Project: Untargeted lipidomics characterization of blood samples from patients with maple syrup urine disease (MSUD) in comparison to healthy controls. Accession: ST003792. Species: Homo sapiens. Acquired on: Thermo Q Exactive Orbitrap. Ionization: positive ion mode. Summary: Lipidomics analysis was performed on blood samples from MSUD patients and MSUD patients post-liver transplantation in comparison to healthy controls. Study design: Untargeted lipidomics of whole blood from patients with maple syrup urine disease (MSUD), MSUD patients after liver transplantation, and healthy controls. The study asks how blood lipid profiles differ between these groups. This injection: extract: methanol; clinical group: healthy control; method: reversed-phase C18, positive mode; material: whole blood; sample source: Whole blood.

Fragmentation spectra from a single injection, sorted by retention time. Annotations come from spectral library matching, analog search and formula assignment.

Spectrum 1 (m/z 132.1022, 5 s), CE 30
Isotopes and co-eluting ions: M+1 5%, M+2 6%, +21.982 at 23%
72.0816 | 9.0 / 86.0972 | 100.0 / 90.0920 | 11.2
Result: C6H14NO2+; most likely C6H13NO2 as [M+H]+. No structure assigned. Likely class: Carboxylic acids and derivatives. (p = 1.00).
Chance of each structure for C6H13NO2 [M+H]+: Leucine, CC(C)CC(N)C(=O)O (27%) | Isoleucine, CCC(C)C(N)C(=O)O (15%) | none of these (58%)
Peaks: 72.0816 C4H10N+ loss of C2H4O2 | 86.0972 C5H12N+ loss of CH2O2 | 90.0920 C4H12NO+ loss of C2H2O

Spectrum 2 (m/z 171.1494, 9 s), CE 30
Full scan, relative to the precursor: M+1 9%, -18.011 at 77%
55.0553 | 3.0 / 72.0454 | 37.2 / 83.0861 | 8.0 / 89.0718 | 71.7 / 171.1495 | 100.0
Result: C9H19N2O+; most likely C9H18N2O as [M+H]+. No structure assigned. (p = 0.90).
Chance of each structure for C9H18N2O [M+H]+: 3-Cyclohexyl-1,1-dimethylurea, CN(C)C(=O)NC1CCCCC1 (28%) | none of these (72%)
Peaks: 55.0553 C4H7+ | 72.0454 C3H6NO+ loss of C6H13N | 83.0861 C6H11+ loss of C3H8N2O | 89.0718 C3H9N2O+ loss of C6H10 | 171.1495 precursor

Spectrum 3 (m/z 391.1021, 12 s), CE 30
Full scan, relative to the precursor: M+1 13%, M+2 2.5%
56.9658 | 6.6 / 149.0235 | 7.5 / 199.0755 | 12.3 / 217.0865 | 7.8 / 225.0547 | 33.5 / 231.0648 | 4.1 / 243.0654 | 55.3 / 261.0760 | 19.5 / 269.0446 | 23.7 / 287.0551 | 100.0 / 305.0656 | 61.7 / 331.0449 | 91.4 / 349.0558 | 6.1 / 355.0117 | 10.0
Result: Not annotated.

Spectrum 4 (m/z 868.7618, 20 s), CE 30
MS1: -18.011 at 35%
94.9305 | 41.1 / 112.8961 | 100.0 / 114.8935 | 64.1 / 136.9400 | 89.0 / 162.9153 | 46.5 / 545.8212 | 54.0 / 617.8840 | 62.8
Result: No annotation.

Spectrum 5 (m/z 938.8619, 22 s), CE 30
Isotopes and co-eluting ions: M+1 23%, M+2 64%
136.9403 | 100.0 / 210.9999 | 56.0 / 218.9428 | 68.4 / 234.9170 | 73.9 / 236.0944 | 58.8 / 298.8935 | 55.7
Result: No confident match or formula.

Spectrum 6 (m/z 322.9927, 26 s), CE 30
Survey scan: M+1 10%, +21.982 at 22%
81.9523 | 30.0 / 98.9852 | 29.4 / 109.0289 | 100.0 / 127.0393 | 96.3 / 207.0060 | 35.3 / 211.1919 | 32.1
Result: Ion formula C6H13O11P2+; adduct and structure open. Likely class: Organooxygen compounds. (p = 1.00).
Chance of each structure for C6H14O12P2 [M+H-H2O]+: Fosfructose, O=P(O)(O)OCC1OC(O)(COP(=O)(O)O)C(O)C1O (30%) | 1,6-di-O-phosphono-fructose, O=C(COP(=O)(O)O)C(O)C(O)C(O)COP(=O)(O)O (7%) | none of these (63%)
Peaks: 98.9852 H4O4P+ | 109.0289 C6H5O2+ | 127.0393 C6H7O3+

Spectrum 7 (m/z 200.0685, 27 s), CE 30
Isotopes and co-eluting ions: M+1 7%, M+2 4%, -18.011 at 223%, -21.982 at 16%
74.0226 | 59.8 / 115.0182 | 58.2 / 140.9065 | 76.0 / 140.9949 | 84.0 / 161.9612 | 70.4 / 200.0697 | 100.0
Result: Unassigned.

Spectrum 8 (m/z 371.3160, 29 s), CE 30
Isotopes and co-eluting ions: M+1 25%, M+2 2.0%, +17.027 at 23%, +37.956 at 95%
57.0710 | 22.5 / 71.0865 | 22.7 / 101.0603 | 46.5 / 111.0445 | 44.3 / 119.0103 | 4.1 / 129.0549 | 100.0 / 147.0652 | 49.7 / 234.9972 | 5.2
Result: [M+H]+ of Di(2-ethylhexyl) adipate (C22H42O4); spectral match. CCCCC(CC)COC(=O)CCCCC(=O)OCC(CC)CCCC. Class: Fatty Acyls.
Peaks: 57.0710 C4H9+ from *CCCC | 71.0865 C5H11+ | 101.0603 C5H9O2+ | 111.0445 C6H7O2+ | 129.0549 C6H9O3+ | 147.0652 C6H11O4+

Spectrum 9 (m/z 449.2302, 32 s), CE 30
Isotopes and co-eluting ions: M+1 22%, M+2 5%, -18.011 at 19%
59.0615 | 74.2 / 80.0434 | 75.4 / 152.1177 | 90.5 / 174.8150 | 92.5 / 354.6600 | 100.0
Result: Unassigned.

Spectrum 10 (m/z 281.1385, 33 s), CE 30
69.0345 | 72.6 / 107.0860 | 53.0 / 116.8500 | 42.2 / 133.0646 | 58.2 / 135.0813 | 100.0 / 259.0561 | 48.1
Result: Ion formula C15H21O5+; adduct and structure open. (p = 0.99).
Chance of each structure for C15H20O5 [M+H]+: C=C(C)C(=O)OC1CC2CC(CC3CCC(=O)O3)C1O2 (13%) | C=C(C)C(=O)OC1C2CCC(C3COC(=O)C32)C1OC (6%) | C=C(C)C(=O)OC1C2CCC(C1OC)C1C(=O)OCC21 (4%) | none of these (77%)
Peaks: 69.0345 C4H5O+ | 107.0860 C8H11+ | 135.0813 C9H11O+

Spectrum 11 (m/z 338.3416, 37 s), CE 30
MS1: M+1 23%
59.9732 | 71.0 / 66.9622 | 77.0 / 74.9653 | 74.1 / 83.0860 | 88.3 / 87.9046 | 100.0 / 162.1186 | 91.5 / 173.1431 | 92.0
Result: Not annotated.

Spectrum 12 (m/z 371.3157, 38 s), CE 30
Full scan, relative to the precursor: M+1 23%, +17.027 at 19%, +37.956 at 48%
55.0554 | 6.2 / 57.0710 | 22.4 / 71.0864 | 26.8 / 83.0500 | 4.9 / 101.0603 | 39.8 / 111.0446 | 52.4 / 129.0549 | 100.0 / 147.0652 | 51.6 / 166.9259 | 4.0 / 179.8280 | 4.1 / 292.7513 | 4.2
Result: Neutral formula C22H42O4 ([M+H]+); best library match Di(2-ethylhexyl) adipate, SMILES CCC(CCCC)COC(=O)CCCCC(=O)OCC(CC)CCCC. (Lipids and lipid-like molecules > Fatty Acyls).
Peaks: 55.0554 C4H7+ | 57.0710 C4H9+ from *CCCC | 71.0864 C5H11+ | 83.0500 C5H7O+ | 101.0603 C5H9O2+ | 111.0446 C6H7O2+ | 129.0549 C6H9O3+ | 147.0652 C6H11O4+

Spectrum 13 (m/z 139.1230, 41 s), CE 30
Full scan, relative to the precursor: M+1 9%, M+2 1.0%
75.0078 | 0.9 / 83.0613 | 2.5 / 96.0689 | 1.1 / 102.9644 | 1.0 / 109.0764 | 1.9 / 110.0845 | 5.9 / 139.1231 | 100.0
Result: Ion formula C8H15N2+; adduct and structure open. (p = 1.00).
Chance of each structure: C4mim, CCCCn1cc[n+](C)c1 as [M]+ (20%) | 5-butan-2-yl-2-methyl-1H-imidazole, CCC(C)c1cnc(C)[nH]1 as [M+H]+ (9%) | 5-butan-2-yl-1-methylimidazole, CCC(C)c1cncn1C as [M+H]+ (5%) | none of these (66%)
Peaks: 83.0613 C4H7N2+ loss of C4H8 | 109.0764 C6H9N2+ loss of C2H6 | 139.1231 precursor

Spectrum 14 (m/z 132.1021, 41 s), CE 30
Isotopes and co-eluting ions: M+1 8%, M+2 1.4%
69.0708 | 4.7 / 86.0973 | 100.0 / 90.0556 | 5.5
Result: C6H14NO2+; most likely C6H13NO2 as [M+H]+. No structure assigned. Likely class: Carboxylic acids and derivatives. (p = 0.98).
Chance of each structure for C6H13NO2 [M+H]+: Leucine, CC(C)CC(N)C(=O)O (27%) | Isoleucine, CCC(C)C(N)C(=O)O (15%) | none of these (58%)
Peaks: 69.0708 C5H9+ loss of CH5NO2 | 86.0973 C5H12N+ loss of CH2O2 | 90.0556 C3H8NO2+ loss of C3H6

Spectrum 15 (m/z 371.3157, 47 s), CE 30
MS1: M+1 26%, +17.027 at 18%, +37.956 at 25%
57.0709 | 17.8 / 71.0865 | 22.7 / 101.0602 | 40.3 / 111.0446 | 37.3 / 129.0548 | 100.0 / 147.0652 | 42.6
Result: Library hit: Di(2-ethylhexyl) adipate; C22H42O4; [M+H]+; CCCCC(CC)COC(=O)CCCCC(=O)OCC(CC)CCCC. Belongs to Lipids and lipid-like molecules > Fatty Acyls.
Peaks: 57.0709 C4H9+ from *CCCC | 71.0865 C5H11+ | 101.0602 C5H9O2+ | 111.0446 C6H7O2+ | 129.0548 C6H9O3+ | 147.0652 C6H11O4+

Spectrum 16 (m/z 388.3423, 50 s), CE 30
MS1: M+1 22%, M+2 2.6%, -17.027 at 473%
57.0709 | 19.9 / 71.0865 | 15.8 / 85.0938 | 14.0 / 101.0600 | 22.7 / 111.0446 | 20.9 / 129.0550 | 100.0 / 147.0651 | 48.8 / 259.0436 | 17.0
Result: Di(2-ethylhexyl) adipate, CCCCC(CC)COC(=O)CCCCC(=O)OCC(CC)CCCC; C22H42O4, [M+NH4]+. No standard was run. Likely class: Fatty Acyls. (p = 0.92).
Chance of each structure for C22H42O4 [M+NH4]+: Di(2-ethylhexyl) adipate, CCCCC(CC)COC(=O)CCCCC(=O)OCC(CC)CCCC (92%) | none of these (8%)
Peaks: 57.0709 C4H9+ from *CCCC | 71.0865 C5H11+ | 101.0600 C5H9O2+ | 111.0446 C6H7O2+ | 129.0550 C6H9O3+ | 147.0651 C6H11O4+

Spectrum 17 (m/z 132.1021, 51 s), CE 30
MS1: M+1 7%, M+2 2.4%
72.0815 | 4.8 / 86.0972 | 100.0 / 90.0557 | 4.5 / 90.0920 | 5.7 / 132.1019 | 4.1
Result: C6H14NO2+; most likely C6H13NO2 as [M+H]+. No structure assigned. Likely class: Carboxylic acids and derivatives. (p = 0.99).
Chance of each structure for C6H13NO2 [M+H]+: Leucine, CC(C)CC(N)C(=O)O (27%) | Isoleucine, CCC(C)C(N)C(=O)O (15%) | none of these (58%)
Peaks: 72.0815 C4H10N+ loss of C2H4O2 | 86.0972 C5H12N+ loss of CH2O2 | 90.0557 C3H8NO2+ loss of C3H6 | 90.0920 C4H12NO+ loss of C2H2O | 132.1019 precursor

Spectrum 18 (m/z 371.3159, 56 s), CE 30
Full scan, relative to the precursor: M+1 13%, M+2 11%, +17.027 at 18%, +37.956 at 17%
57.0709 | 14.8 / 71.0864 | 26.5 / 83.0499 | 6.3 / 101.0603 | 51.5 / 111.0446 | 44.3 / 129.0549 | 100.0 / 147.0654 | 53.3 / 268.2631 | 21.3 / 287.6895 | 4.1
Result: C22H42O4, seen as [M+H]+. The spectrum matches Di(2-ethylhexyl) adipate, CCCCC(CC)COC(=O)CCCCC(=O)OCC(CC)CCCC (MSI level 2). Compound class: Lipids and lipid-like molecules > Fatty Acyls.
Peaks: 57.0709 C4H9+ from *CCCC | 71.0864 C5H11+ | 83.0499 C5H7O+ | 101.0603 C5H9O2+ | 111.0446 C6H7O2+ | 129.0549 C6H9O3+ | 147.0654 C6H11O4+
